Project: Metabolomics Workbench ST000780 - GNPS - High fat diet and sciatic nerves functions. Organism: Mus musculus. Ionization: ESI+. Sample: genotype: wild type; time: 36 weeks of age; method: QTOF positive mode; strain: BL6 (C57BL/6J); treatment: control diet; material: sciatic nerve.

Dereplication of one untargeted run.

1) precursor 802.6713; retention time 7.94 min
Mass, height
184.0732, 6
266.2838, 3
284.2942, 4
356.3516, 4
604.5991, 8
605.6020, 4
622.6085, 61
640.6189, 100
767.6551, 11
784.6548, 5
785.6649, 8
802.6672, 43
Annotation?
The ion is C46H92NO9+. Class: Sphingolipids. Confidence 0.98.
Annotated peaks: 604.5991: C40H78NO2+; 284.2942: C18H38NO+

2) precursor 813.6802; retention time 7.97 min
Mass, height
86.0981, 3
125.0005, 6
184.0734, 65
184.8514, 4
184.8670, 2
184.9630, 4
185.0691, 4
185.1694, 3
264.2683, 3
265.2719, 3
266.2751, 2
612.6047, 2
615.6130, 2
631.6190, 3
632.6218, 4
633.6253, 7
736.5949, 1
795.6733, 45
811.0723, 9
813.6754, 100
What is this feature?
Fragments are those of a sphingomyelin. Mass fits SM 42:2;O2, C47H93N2O6P, as [M+H]+.
Annotated peaks: 795.6733: C47H92N2O5P+ (loss of H2O); 264.2683: C18H34N+; 185.0691: C4H14N2O4P+; 184.0734: C5H15NO4P+; 125.0005: C2H6O4P+

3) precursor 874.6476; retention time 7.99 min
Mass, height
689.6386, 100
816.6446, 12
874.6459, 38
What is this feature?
[M+H]+ of PS 42:1, C48H92NO10P (rule-based lipid annotation).
Annotated peaks: 874.6459: C48H93NO10P+ precursor; 816.6446: C46H91NO8P+ (loss of C2H2O2)

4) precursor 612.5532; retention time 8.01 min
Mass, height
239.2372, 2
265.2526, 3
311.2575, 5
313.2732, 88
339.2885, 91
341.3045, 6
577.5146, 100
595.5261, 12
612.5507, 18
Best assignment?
DG 16:0_18:1, C37H70O5, [M+NH4]+; diacylglycerol by its class-specific fragments.
Annotated peaks: 612.5507: C37H74NO5+ precursor; 595.5261: C37H71O5+ (loss of NH3); 341.3045: C21H41O3+; 339.2885: C21H39O3+; 313.2732: C19H37O3+; 311.2575: C19H35O3+

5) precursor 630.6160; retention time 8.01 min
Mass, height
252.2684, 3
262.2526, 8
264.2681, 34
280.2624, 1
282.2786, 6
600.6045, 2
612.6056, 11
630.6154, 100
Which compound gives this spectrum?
The ion is C42H80NO2+. Class: Sphingolipids. Confidence 1.00.
Annotated peaks: 630.6154: C42H80NO2+ precursor; 612.6056: C42H78NO+ (loss of H2O); 600.6045: C41H78NO+ (loss of CH2O); 282.2786: C18H36NO+; 264.2681: C18H34N+; 262.2526: C18H32N+; 252.2684: C17H34N+

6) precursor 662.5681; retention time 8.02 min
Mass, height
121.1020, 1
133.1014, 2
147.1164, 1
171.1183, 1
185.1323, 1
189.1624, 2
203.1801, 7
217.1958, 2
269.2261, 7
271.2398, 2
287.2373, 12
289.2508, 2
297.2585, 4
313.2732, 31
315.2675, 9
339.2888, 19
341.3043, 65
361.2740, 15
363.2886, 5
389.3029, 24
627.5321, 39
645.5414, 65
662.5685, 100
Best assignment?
DG 38:4, C41H72O5, [M+NH4]+; diacylglycerol by its class-specific fragments.
Annotated peaks: 662.5685: C41H76NO5+ precursor; 645.5414: C41H73O5+ (loss of NH3); 627.5321: C41H71O4+ (loss of H2O + NH3); 389.3029: C25H41O3+; 363.2886: C23H39O3+; 361.2740: C23H37O3+; 341.3043: C21H41O3+; 339.2888: C21H39O3+; 315.2675: C22H35O+; 313.2732: C19H37O3+; 297.2585: C22H33+; 287.2373: C20H31O+; 269.2261: C20H29+; 203.1801: C15H23+

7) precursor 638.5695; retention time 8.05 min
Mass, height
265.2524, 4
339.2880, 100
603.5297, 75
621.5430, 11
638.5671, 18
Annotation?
Lipid: DG 18:1_18:1 (C39H72O5, [M+NH4]+).
Annotated peaks: 638.5671: C39H76NO5+ precursor; 621.5430: C39H73O5+ (loss of NH3); 339.2880: C21H39O3+

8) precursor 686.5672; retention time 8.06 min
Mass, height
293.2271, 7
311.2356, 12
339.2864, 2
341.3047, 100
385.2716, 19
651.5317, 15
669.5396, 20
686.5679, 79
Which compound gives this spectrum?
Lipid: DG 18:0_22:6 (C43H72O5, [M+NH4]+).
Annotated peaks: 686.5679: C43H76NO5+ precursor; 651.5317: C43H71O4+ (loss of H2O + NH3); 385.2716: C25H37O3+; 341.3047: C21H41O3+; 311.2356: C22H31O+; 293.2271: C22H29+

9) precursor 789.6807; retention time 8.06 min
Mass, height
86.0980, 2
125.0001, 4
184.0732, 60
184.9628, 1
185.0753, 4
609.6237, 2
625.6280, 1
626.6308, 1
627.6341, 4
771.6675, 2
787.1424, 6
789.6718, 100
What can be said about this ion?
Fragments are those of a sphingomyelin. Mass fits SM 40:0;O2, C45H93N2O6P, as [M+H]+.
Annotated peaks: 184.0732: C5H15NO4P+; 125.0001: C2H6O4P+

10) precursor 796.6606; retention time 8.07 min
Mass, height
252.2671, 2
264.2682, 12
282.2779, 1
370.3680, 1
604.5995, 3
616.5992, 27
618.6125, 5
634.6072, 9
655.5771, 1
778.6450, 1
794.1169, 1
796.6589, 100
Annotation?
Fragments are those of a hexosylceramide. Mass fits HexCer 18:1;O2/23:1, C47H89NO8, as [M+H]+. Double-bond positions are not determined.
Annotated peaks: 796.6589: C47H90NO8+ precursor; 616.5992: C41H78NO2+; 604.5995: C40H78NO2+; 370.3680: C23H48NO2+; 264.2682: C18H34N+; 252.2671: C17H34N+

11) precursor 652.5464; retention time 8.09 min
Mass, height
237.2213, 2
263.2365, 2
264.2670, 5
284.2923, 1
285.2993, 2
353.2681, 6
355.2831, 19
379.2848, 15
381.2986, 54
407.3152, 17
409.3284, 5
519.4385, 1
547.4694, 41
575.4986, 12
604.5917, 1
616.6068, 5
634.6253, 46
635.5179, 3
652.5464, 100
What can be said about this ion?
Level 3: TG 36:2 | C39H70O6 | [M+NH4]+.
Annotated peaks: 652.5464: C39H74NO6+ precursor; 547.4694: C35H63O4+; 409.3284: C25H45O4+; 407.3152: C25H43O4+; 381.2986: C23H41O4+; 379.2848: C23H39O4+; 355.2831: C21H39O4+; 353.2681: C21H37O4+; 264.2670: C18H34N+; 263.2365: C18H31O+

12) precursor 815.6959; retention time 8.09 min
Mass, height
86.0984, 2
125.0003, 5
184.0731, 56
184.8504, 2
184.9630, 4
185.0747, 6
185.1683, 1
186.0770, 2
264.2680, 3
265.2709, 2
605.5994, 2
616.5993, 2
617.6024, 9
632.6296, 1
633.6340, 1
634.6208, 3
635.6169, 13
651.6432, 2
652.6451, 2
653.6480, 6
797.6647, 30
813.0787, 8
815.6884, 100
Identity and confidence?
sphingomyelin; SM 42:1;O2; C47H95N2O6P; [M+H]+.
Annotated peaks: 652.6451: C45H82NO+; 635.6169: C45H79O+; 264.2680: C18H34N+; 184.0731: C5H15NO4P+; 125.0003: C2H6O4P+

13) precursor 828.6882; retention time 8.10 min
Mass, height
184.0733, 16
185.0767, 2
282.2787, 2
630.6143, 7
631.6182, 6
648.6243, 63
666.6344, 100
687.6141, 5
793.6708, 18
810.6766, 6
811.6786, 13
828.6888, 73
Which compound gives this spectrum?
C48H94NO9+; most likely C48H93NO9 as [M+H]+. No structure assigned. Class: Sphingolipids. Confidence 0.98.
Annotated peaks: 828.6888: C48H94NO9+ precursor; 810.6766: C48H92NO8+ (loss of H2O); 687.6141: C41H83O7+; 648.6243: C42H82NO3+; 631.6182: C46H79+; 630.6143: C42H80NO2+

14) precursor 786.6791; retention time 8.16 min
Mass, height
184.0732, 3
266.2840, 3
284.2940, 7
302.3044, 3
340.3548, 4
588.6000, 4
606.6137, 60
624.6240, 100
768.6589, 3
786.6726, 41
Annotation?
C46H91NO8, [M+H]+: HexCer 40:0;O2 or an isomer (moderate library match). Belongs to hexosylceramide.
Annotated peaks: 302.3044: C18H40NO2+; 284.2940: C18H38NO+; 266.2840: C18H36N+

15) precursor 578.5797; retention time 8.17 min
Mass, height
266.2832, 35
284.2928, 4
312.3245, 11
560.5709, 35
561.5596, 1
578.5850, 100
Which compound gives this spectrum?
The ion is C38H76NO2+. Confidence 1.00.
Chance of each structure for C38H75NO2 [M+H]+: N-[(E,2S,3R)-3-hydroxyoctadec-4-en-2-yl]icosanamide, CCCCCCCCCCCCCC=CC(O)C(C)NC(=O)CCCCCCCCCCCCCCCCCCC 30%; N-[(E,2R)-1-hydroxyoctadec-4-en-2-yl]icosanamide, CCCCCCCCCCCCCC=CCC(CO)NC(=O)CCCCCCCCCCCCCCCCCCC 5%; something else 65%
Annotated peaks: 578.5850: C38H76NO2+ precursor; 312.3245: C20H42NO+; 284.2928: C18H38NO+; 266.2832: C18H36N+

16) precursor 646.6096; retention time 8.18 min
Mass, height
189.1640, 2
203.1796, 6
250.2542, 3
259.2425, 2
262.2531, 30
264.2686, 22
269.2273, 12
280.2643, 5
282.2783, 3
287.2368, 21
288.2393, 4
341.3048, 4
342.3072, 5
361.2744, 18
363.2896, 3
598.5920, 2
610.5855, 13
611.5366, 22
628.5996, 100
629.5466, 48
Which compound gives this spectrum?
C42H80NO3+; most likely C42H79NO3 as [M+H]+. No structure assigned. Confidence 0.91.
Annotated peaks: 628.5996: C42H78NO2+ (loss of H2O); 341.3048: C21H41O3+; 287.2368: C20H31O+; 280.2643: C18H34NO+; 269.2273: C20H29+; 264.2686: C18H34N+; 262.2531: C18H32N+; 203.1796: C15H23+

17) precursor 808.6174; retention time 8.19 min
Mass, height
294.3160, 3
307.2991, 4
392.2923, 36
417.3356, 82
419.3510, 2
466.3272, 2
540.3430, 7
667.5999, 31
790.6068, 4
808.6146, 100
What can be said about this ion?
Level 3: C47H86NO7P | [M+H]+ | PE O-42:5 or isomer.
Annotated peaks: 808.6146: C47H87NO7P+ precursor; 466.3272: C23H49NO6P+; 417.3356: C27H45O3+; 307.2991: C21H39O+; 294.3160: C20H40N+

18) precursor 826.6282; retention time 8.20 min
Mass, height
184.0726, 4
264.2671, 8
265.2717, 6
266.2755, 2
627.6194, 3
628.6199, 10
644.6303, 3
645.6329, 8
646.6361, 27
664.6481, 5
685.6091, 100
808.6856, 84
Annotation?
PE 42:3, C47H88NO8P, [M+H]+; phosphatidylethanolamine by its class-specific fragments.
Annotated peaks: 264.2671: C18H34N+

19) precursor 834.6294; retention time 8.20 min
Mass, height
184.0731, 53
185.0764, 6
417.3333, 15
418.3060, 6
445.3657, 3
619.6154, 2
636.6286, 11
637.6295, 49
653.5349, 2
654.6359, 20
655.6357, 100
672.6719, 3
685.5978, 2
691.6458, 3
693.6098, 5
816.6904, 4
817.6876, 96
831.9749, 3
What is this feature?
Precursor ion composition C49H89NO7P+; no structure assigned.
Annotated peaks: 637.6295: C45H81O+; 636.6286: C41H82NO3+; 418.3060: C22H45NO4P+; 417.3333: C27H45O3+; 184.0731: C5H15NO4P+

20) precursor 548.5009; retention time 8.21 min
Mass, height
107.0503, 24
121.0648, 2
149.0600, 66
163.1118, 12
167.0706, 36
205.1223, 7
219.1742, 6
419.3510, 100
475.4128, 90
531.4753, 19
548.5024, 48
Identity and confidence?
The ion is C35H66NO3+. Confidence 1.00.
Annotated peaks: 548.5024: C35H66NO3+ precursor; 531.4753: C35H63O3+ (loss of NH3); 475.4128: C31H55O3+ (loss of C4H11N); 419.3510: C27H47O3+; 219.1742: C15H23O+; 205.1223: C13H17O2+; 167.0706: C9H11O3+; 163.1118: C11H15O+; 149.0600: C9H9O2+; 107.0503: C7H7O+
